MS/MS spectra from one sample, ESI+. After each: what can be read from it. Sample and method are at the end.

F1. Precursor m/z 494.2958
Abundant (>30%)	100.0396 [C4H6NO2+]; 314.2322 [C17H32NO4+]
Less abundant (5-30%)	296.2217 [C17H30NO3+]; 332.2428 [C17H34NO5+]
Low abundance (<5%)	81.0704; 85.0287; 95.0860; 97.1015; 109.1014; 123.1169; 179.1790; 197.1897; 278.2117; 332.0851
Interpretation: The ion is C23H44NO10+. Class: Fatty Acyls. Eluted at 5.2 min.

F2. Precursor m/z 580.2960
Abundant (>30%)	100.0396; 296.2216 [C17H30NO3+]; 314.2322 [C17H32NO4+]; 332.2428 [C17H34NO5+]
Less abundant (5-30%)	278.2111 [C17H28NO2+]
Low abundance (<5%)	81.0703; 85.0289; 95.0858; 97.1011; 105.0185; 109.0284; 109.1015; 123.1167; 127.0389; 145.0492; 179.1792; 197.1904; 231.0494; 332.2780
Interpretation: Ion formula probably C26H46NO13+. Eluted at 5.2 min.

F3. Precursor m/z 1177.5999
Abundant (>30%)	85.0289 [C4H5O2+]; 129.0546 [C6H9O3+]; 239.0909 [C12H15O5+]; 253.1946 [C19H25+]; 271.2054 [C19H27O+]; 415.3200 [C27H43O3+]
Less abundant (5-30%)	83.0497 [C5H7O+]; 109.0651 [C7H9O+]; 109.1013 [C8H13+]; 111.0443 [C6H7O2+]; 115.0754 [C6H11O2+]; 127.0389 [C6H7O3+]; 145.0492 [C6H9O4+]; 147.0651 [C6H11O4+]; 147.1171 [C11H15+]; 153.0542 [C8H9O3+]; 157.1012 [C12H13+]; 163.0599 [C6H11O5+]; 167.1065 [C10H15O2+]; 171.0648 [C8H11O4+]; 201.0750 [C9H13O5+]; 257.1020 [C12H17O6+]; 275.1123 [C12H19O7+]; 293.1231 [C12H21O8+]; 379.2991 [C27H39O+]; 397.3098 [C27H41O2+]; 577.3719; 723.4258
Low abundance (<5%)	95.0495 [C6H7O+]; 97.0288 [C5H5O2+]; 159.1166 [C12H15+]; 213.0754 [C10H13O5+]; 255.0860 [C12H15O6+]; 273.0963; 283.2418 [C21H31+]; 1177.6116 [C57H93O25+ (precursor)]
Interpretation: The ion is C57H93O25+. Eluted at 5.2 min.

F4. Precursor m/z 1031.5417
Abundant (>30%)	85.0289 [C4H5O2+]; 129.0547 [C6H9O3+]; 253.1947 [C19H25+]; 271.2051 [C19H27O+]; 869.4908 [C45H73O16+]
Less abundant (5-30%)	83.0496 [C5H7O+]; 97.0651 [C6H9O+]; 109.0649 [C7H9O+]; 109.1014 [C8H13+]; 111.0442 [C6H7O2+]; 115.0754 [C6H11O2+]; 121.1012 [C9H13+]; 127.0389 [C6H7O3+]; 145.0491 [C6H9O4+]; 147.0651 [C6H11O4+]; 157.1011 [C12H13+]; 167.1067 [C10H15O2+]; 239.0906 [C12H15O5+]; 255.2114 [C19H27+]; 257.1015 [C12H17O6+]; 275.1119 [C12H19O7+]; 283.2419 [C21H31+]; 293.1224 [C12H21O8+]; 379.2997 [C27H39O+]; 397.3106 [C27H41O2+]; 415.3205 [C27H43O3+]; 725.3730 [C37H57O14+]; 1031.5461 [C51H83O21+ (precursor)]
Low abundance (<5%)	125.0961; 147.1166 [C11H15+]; 153.0545 [C8H9O3+]; 213.1637 [C16H21+]; 255.0859 [C12H15O6+]; 273.0967 [C12H17O7+]; 309.1198; 577.3717 [C33H53O8+]
Interpretation: The ion is C51H83O21+. Class: Steroids and steroid derivatives. Eluted at 5.2 min.
Chance of each structure: 29% Protodioscin, CC(CCC1(O)OC2CC3C4CC=C5CC(OC6OC(CO)C(OC7OC(C)C(O)C(O)C7O)C(O)C6OC6OC(C)C(O)C(O)C6O)CCC5(C)C4CCC3(C)C2C1C)COC1OC(CO)C(O)C(O)C1O as [M+H-H2O]+; 6% Pseudoprotodioscin, CC1=C(CCC(C)COC2OC(CO)C(O)C(O)C2O)OC2CC3C4CC=C5CC(OC6OC(CO)C(OC7OC(C)C(O)C(O)C7O)C(O)C6OC6OC(C)C(O)C(O)C6O)CCC5(C)C4CCC3(C)C12 as [M+H]+; 4% CC(CCC1(O)OC2CC3C4CC=C5CC(OC6OC(CO)C(O)C(OC7OC(C)C(O)C(O)C7O)C6OC6OC(C)C(O)C(O)C6O)CCC5(C)C4CCC3(C)C2C1C)COC1OC(CO)C(O)C(O)C1O as [M+H-H2O]+; 61% none of these

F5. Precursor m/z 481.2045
Abundant (>30%)	289.0528 [C9H14NaO9+]; 437.2143 [C21H34NaO8+]; 481.2041 [C22H34NaO10+ (precursor)]
Less abundant (5-30%)	233.1508 [C13H22NaO2+]; 395.2034 [C19H32NaO7+]; 463.1931 [C22H32NaO9+]
Low abundance (<5%)	133.1005; 175.1483 [C13H19+]; 203.0534; 227.0525; 245.0631 [C8H14NaO7+]; 271.0432 [C9H12NaO8+]; 285.3329; 287.0362; 350.6584; 377.1953 [C21H29O6+]; 419.2042 [C21H32NaO7+]
Interpretation: Likely formula C22H34O10 ([M+Na]+, ion C22H34NaO10+). Eluted at 5.2 min.
Chance of each structure for C22H34O10 [M+Na]+: 10% CC1=CC(O)CC(C)(C)C1C=CC(C)OC1OC(COC(=O)CC(=O)O)C(O)C(O)C1O (in silico); 4% CC1=C(C=CC(C)O)C(C)(C)CC(OC2OC(COC(=O)CC(=O)O)C(O)C(O)C2O)C1 (in silico); 86% none of these

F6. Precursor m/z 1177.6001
Abundant (>30%)	85.0289 [C4H5O2+]; 129.0547 [C6H9O3+]; 239.0912 [C12H15O5+]; 253.1948 [C19H25+]; 271.2054 [C19H27O+]; 415.3208 [C27H43O3+]
Less abundant (5-30%)	83.0497 [C5H7O+]; 109.0651 [C7H9O+]; 109.1015 [C8H13+]; 111.0444 [C6H7O2+]; 115.0756 [C6H11O2+]; 127.0390 [C6H7O3+]; 145.0494 [C6H9O4+]; 147.0650 [C6H11O4+]; 153.0543 [C8H9O3+]; 157.1010 [C12H13+]; 163.0596 [C6H11O5+]; 167.1064 [C10H15O2+]; 257.1015 [C12H17O6+]; 275.1122 [C12H19O7+]; 283.2415 [C21H31+]; 293.1227 [C12H21O8+]; 379.2995 [C27H39O+]; 397.3105 [C27H41O2+]; 577.3719; 723.4316 [C39H63O12+]; 1177.5939 [C57H93O25+ (precursor)]
Low abundance (<5%)	97.0286 [C5H5O2+]; 99.0443 [C5H7O2+]; 159.0649; 159.1164 [C12H15+]; 171.0653 [C8H11O4+]; 255.2099 [C19H27+]; 273.0964 [C12H17O7+]; 309.1180; 869.4910 [C45H73O16+]
Interpretation: The ion is C57H93O25+. Eluted at 5.2 min.

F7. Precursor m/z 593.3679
Abundant (>30%)	253.1948 [C19H25+]; 271.2054 [C19H27O+]; 431.3155 [C27H43O4+]
Less abundant (5-30%)	85.0289 [C4H5O2+]; 121.1012 [C9H13+]; 131.0699 [C6H11O3+]; 157.1016 [C12H13+]; 395.2945 [C27H39O2+]; 413.3048 [C27H41O3+]
Low abundance (<5%)	85.0654; 95.0857; 97.0286; 107.0859; 109.0650; 109.1016; 113.0600; 115.0756; 127.0390 [C6H7O3+]; 133.1015; 135.1155; 141.0907; 145.0496; 145.1010; 147.1168 [C11H15+]; 159.1172; 171.1168; 173.1334; 175.1115; 183.1017; 251.1796; 267.1743; 269.1892; 283.2416; 377.2842; 433.2567; 593.3652 [C33H53O9+ (precursor)]
Interpretation: Likely formula C33H52O9 ([M+H]+, ion C33H53O9+). Eluted at 5.2 min.

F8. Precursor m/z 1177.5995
Abundant (>30%)	85.0289 [C4H5O2+]; 129.0547 [C6H9O3+]; 253.1948 [C19H25+]; 271.2054 [C19H27O+]; 415.3203 [C27H43O3+]
Less abundant (5-30%)	83.0496 [C5H7O+]; 109.0651 [C7H9O+]; 111.0442 [C6H7O2+]; 115.0756 [C6H11O2+]; 127.0389 [C6H7O3+]; 145.0495 [C6H9O4+]; 147.0652 [C6H11O4+]; 147.1166 [C11H15+]; 153.0546 [C8H9O3+]; 157.1014 [C12H13+]; 163.0598 [C6H11O5+]; 167.1064 [C10H15O2+]; 171.0648 [C8H11O4+]; 213.0755 [C10H13O5+]; 239.0912 [C12H15O5+]; 257.1016 [C12H17O6+]; 275.1122 [C12H19O7+]; 293.1223 [C12H21O8+]; 309.1174 [C12H21O9+]; 397.3092 [C27H41O2+]; 577.3707
Low abundance (<5%)	87.0444; 95.0494; 97.0287 [C5H5O2+]; 97.0651 [C6H9O+]; 109.1015 [C8H13+]; 113.0600; 121.1012; 183.0650; 283.2411 [C21H31+]; 1177.5979 [C57H93O25+ (precursor)]
Interpretation: The ion is C57H93O25+. Eluted at 5.2 min.

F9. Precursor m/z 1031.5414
Abundant (>30%)	85.0289 [C4H5O2+]; 129.0547 [C6H9O3+]; 253.1950 [C19H25+]; 271.2053 [C19H27O+]
Less abundant (5-30%)	83.0498 [C5H7O+]; 97.0291 [C5H5O2+]; 109.0653 [C7H9O+]; 109.1016 [C8H13+]; 111.0443 [C6H7O2+]; 115.0754 [C6H11O2+]; 127.0387 [C6H7O3+]; 145.0494 [C6H9O4+]; 147.0652 [C6H11O4+]; 147.1174 [C11H15+]; 153.0545 [C8H9O3+]; 157.1011 [C12H13+]; 163.0602 [C6H11O5+]; 167.1064 [C10H15O2+]; 239.0925; 257.1018 [C12H17O6+]; 271.2332; 273.0962 [C12H17O7+]; 275.1110; 283.2426 [C21H31+]; 293.1235 [C12H21O8+]; 379.2971; 397.3095 [C27H41O2+]; 415.3208 [C27H43O3+]; 725.3670; 746.3182; 869.4884 [C45H73O16+]; 1031.5482 [C51H83O21+ (precursor)]
Low abundance (<5%)	99.0443 [C5H7O2+]; 127.1119 [C8H15O+]; 255.2099 [C19H27+]; 577.3698
Interpretation: The ion is C51H83O21+. Eluted at 5.2 min.
Chance of each structure: 29% Protodioscin, CC(CCC1(O)OC2CC3C4CC=C5CC(OC6OC(CO)C(OC7OC(C)C(O)C(O)C7O)C(O)C6OC6OC(C)C(O)C(O)C6O)CCC5(C)C4CCC3(C)C2C1C)COC1OC(CO)C(O)C(O)C1O as [M+H-H2O]+; 6% Pseudoprotodioscin, CC1=C(CCC(C)COC2OC(CO)C(O)C(O)C2O)OC2CC3C4CC=C5CC(OC6OC(CO)C(OC7OC(C)C(O)C(O)C7O)C(O)C6OC6OC(C)C(O)C(O)C6O)CCC5(C)C4CCC3(C)C12 as [M+H]+; 4% CC(CCC1(O)OC2CC3C4CC=C5CC(OC6OC(CO)C(O)C(OC7OC(C)C(O)C(O)C7O)C6OC6OC(C)C(O)C(O)C6O)CCC5(C)C4CCC3(C)C2C1C)COC1OC(CO)C(O)C(O)C1O as [M+H-H2O]+; 61% none of these

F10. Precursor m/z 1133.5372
Abundant (>30%)	251.1791 [C19H23+]
Less abundant (5-30%)	85.0289 [C4H5O2+]; 109.0286 [C6H5O2+]; 127.0389 [C6H7O3+]; 129.0547 [C6H9O3+]; 169.0495 [C8H9O4+]; 187.0600 [C8H11O5+]; 205.0706 [C8H13O6+]; 237.0754 [C12H13O5+]; 253.1946 [C19H25+]; 269.1896 [C19H25O+]; 311.2005 [C21H27O2+]; 329.2107 [C21H29O3+]; 395.2926
Low abundance (<5%)	103.0391; 111.0443 [C6H7O2+]; 113.0233; 115.0756; 143.0853; 145.0496; 145.1013; 155.0854; 157.1012; 159.1166; 169.1011; 171.1171; 185.1319; 195.1169; 209.1310; 222.1395; 255.0858; 281.2272 [C21H29+]; 315.1071 [C14H19O8+]; 335.0966; 351.1273; 827.3719
Interpretation: The ion is C54H85O25+. Eluted at 5.2 min.

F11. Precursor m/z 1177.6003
Abundant (>30%)	85.0289 [C4H5O2+]; 129.0546 [C6H9O3+]; 239.0910 [C12H15O5+]; 253.1949 [C19H25+]; 271.2055 [C19H27O+]; 415.3203 [C27H43O3+]
Less abundant (5-30%)	83.0496 [C5H7O+]; 109.0650 [C7H9O+]; 111.0442 [C6H7O2+]; 115.0754 [C6H11O2+]; 127.0390 [C6H7O3+]; 145.0493 [C6H9O4+]; 147.0652 [C6H11O4+]; 147.1167 [C11H15+]; 153.0552 [C8H9O3+]; 157.1011 [C12H13+]; 163.0595 [C6H11O5+]; 167.1064 [C10H15O2+]; 257.1016 [C12H17O6+]; 275.1127 [C12H19O7+]; 283.2423 [C21H31+]; 293.1234 [C12H21O8+]; 397.3095 [C27H41O2+]
Low abundance (<5%)	87.0446 [C4H7O2+]; 97.0288 [C5H5O2+]; 133.1012 [C10H13+]; 157.0495; 159.1167; 171.0647 [C8H11O4+]; 201.0753 [C9H13O5+]; 213.0751 [C10H13O5+]; 273.0964 [C12H17O7+]; 577.3734; 723.4319 [C39H63O12+]; 747.6287 [C50H83O4+]; 1177.5972 [C57H93O25+ (precursor)]
Interpretation: The ion is C57H93O25+. Eluted at 5.3 min.

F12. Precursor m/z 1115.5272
Abundant (>30%)	251.1790 [C19H23+]
Less abundant (5-30%)	85.0289 [C4H5O2+]; 109.0287 [C6H5O2+]; 127.0392 [C6H7O3+]; 129.0546 [C6H9O3+]; 169.0495 [C8H9O4+]; 187.0599 [C8H11O5+]; 205.0703 [C8H13O6+]; 253.1945 [C19H25+]; 269.1892 [C19H25O+]; 311.2008 [C21H27O2+]; 329.2109 [C21H29O3+]
Low abundance (<5%)	97.0290; 111.0443; 113.0234; 115.0756; 119.0862; 131.0859; 143.0857; 145.0494 [C6H9O4+]; 145.1011; 155.0850; 157.1013; 159.1172; 169.1005; 171.1170; 185.1333; 222.1401; 237.0750 [C12H13O5+]; 249.1638; 255.0860; 281.2259; 315.1088; 393.2789; 395.2959; 749.3350
Interpretation: The ion is C54H83O24+. Another ion of the same compound would help confirm this. Eluted at 5.3 min.

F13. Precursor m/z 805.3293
Abundant (>30%)	204.0652 [C11H10NO3+]; 458.1718 [C26H24N3O5+]; 611.2495
Less abundant (5-30%)	165.0912; 166.0854 [C9H12NO2+]; 167.0702; 269.1284 [C16H17N2O2+]; 273.1233 [C15H17N2O3+]; 285.1237; 287.1385 [C16H19N2O3+]; 297.1244 [C17H17N2O3+]; 325.1183 [C18H17N2O4+]; 357.1427 [C16H23NO8+•]; 408.1900; 446.1726; 487.1716 [C24H27N2O9+]; 490.1959 [C27H28N3O6+]; 569.2390; 593.2397; 643.2693 [C39H37N3O6+•]; 673.8977; 773.2969
Low abundance (<5%)	67.0878; 92.9550; 100.0968; 155.1581; 205.9972; 414.1673; 417.1528
Interpretation: Tentative: Ep-PxB-5 (C41H48N4O13, [M+H]+), C=CC1=C(C)C(=Cc2[nH]c(C3c4[nH]c(Cc5[nH]c(C=O)c(C)c5CCOC5OC(CO)C(O)C(O)C5O)c(C)c4C(=O)C3C(=O)OC)c(CCC(=O)O)c2C)NC1=O, or a close isomer. Eluted at 5.3 min.

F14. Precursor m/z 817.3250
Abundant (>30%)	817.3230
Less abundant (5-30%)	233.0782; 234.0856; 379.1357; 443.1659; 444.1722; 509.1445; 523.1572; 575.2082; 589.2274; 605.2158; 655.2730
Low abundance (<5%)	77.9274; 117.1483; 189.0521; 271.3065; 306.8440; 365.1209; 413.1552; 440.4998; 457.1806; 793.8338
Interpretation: No annotation. Eluted at 5.3 min.

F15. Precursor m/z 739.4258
Abundant (>30%)	253.1947 [C19H25+]; 271.2053 [C19H27O+]; 433.2585 [C25H37O6+]
Less abundant (5-30%)	69.0705 [C5H9+]; 85.0289 [C4H5O2+]; 109.0651 [C7H9O+]; 109.1013 [C8H13+]; 115.0755 [C6H11O2+]; 121.1013 [C9H13+]; 127.0390 [C6H7O3+]; 145.0494 [C6H9O4+]; 147.1167 [C11H15+]; 157.1009 [C12H13+]; 159.1166 [C12H15+]; 167.1062 [C10H15O2+]; 255.2102 [C19H27+]; 283.2420 [C21H31+]; 577.3729 [C33H53O8+]
Low abundance (<5%)	61.0291; 69.0341; 81.0705; 97.0287 [C5H5O2+]; 97.0652; 99.0444; 107.0858 [C8H11+]; 131.0846; 133.1013 [C10H13+]; 143.0851; 145.1012; 149.1327; 197.1323; 251.1778; 269.1892; 379.3017; 397.3095; 739.4249 [C39H63O13+ (precursor)]
Interpretation: The ion is C39H63O13+. Class: Steroids and steroid derivatives. Eluted at 5.3 min.

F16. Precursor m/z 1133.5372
Abundant (>30%)	251.1790 [C19H23+]
Less abundant (5-30%)	85.0288 [C4H5O2+]; 109.0288 [C6H5O2+]; 127.0392 [C6H7O3+]; 129.0547 [C6H9O3+]; 157.1008 [C12H13+]; 169.0498 [C8H9O4+]; 187.0592 [C8H11O5+]; 205.0704 [C8H13O6+]; 237.0755 [C12H13O5+]; 253.1950 [C19H25+]; 269.1893 [C19H25O+]; 311.2007 [C21H27O2+]; 315.1064 [C14H19O8+]; 329.2109 [C21H29O3+]; 395.2943 [C27H39O2+]
Low abundance (<5%)	82.9152; 97.0284; 103.0397; 111.0443; 113.0238 [C5H5O3+]; 119.0853 [C9H11+]; 139.1029; 145.0484; 145.1018; 155.0854; 195.1160; 239.0565; 255.0861; 281.2271 [C21H29+]; 333.1168; 397.2360 [C25H33O4+]; 523.6569; 542.1291; 827.3674 [C40H59O18+]; 830.2112
Interpretation: The ion is C54H85O25+. Class: Steroids and steroid derivatives. Eluted at 5.3 min.

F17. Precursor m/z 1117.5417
Abundant (>30%)	251.1789 [C19H23+]
Less abundant (5-30%)	85.0288 [C4H5O2+]; 109.0286 [C6H5O2+]; 127.0389 [C6H7O3+]; 129.0546 [C6H9O3+]; 169.0493 [C8H9O4+]; 187.0599 [C8H11O5+]; 205.0704 [C8H13O6+]; 237.0753 [C12H13O5+]; 253.1947 [C19H25+]; 269.1895 [C19H25O+]; 311.2001 [C21H27O2+]; 315.1068 [C14H19O8+]; 329.2106 [C21H29O3+]; 395.2939 [C27H39O2+]
Low abundance (<5%)	97.0287 [C5H5O2+]; 103.0392; 111.0442; 115.0755; 131.0854; 145.0494; 145.1010; 155.0853 [C12H11+]; 157.1010; 195.1167; 222.1398; 255.0859 [C12H15O6+]; 281.2258; 297.0965; 333.1172; 351.1281; 413.3042; 473.2524; 533.2731; 751.3526; 811.3741
Interpretation: The ion is C54H85O24+. Class: Steroids and steroid derivatives. Eluted at 5.3 min.

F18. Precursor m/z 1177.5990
Abundant (>30%)	85.0289 [C4H5O2+]; 129.0547 [C6H9O3+]; 253.1946 [C19H25+]; 271.2055 [C19H27O+]; 415.3205 [C27H43O3+]
Less abundant (5-30%)	83.0497 [C5H7O+]; 109.0649 [C7H9O+]; 111.0443 [C6H7O2+]; 115.0754 [C6H11O2+]; 127.0389 [C6H7O3+]; 145.0495 [C6H9O4+]; 147.0650 [C6H11O4+]; 147.1166 [C11H15+]; 153.0544 [C8H9O3+]; 157.1010 [C12H13+]; 163.0597 [C6H11O5+]; 167.1068 [C10H15O2+]; 171.0653 [C8H11O4+]; 239.0914 [C12H15O5+]; 257.1011 [C12H17O6+]; 275.1114 [C12H19O7+]; 293.1226 [C12H21O8+]; 379.2978; 397.3116 [C27H41O2+]; 577.3751
Low abundance (<5%)	97.0290; 97.0652 [C6H9O+]; 109.1015; 159.1170 [C12H15+]; 255.0861; 255.2100 [C19H27+]; 283.2421 [C21H31+]; 309.1178; 433.2528; 855.6299; 869.4878 [C45H73O16+]
Interpretation: The ion is C57H93O25+. Eluted at 5.3 min.

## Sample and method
Sample origin: Arisaema triphyllum
MS platform: Orbitrap Fusion
Sample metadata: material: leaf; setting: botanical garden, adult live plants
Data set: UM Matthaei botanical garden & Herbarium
Tags: Plant peptides
Repository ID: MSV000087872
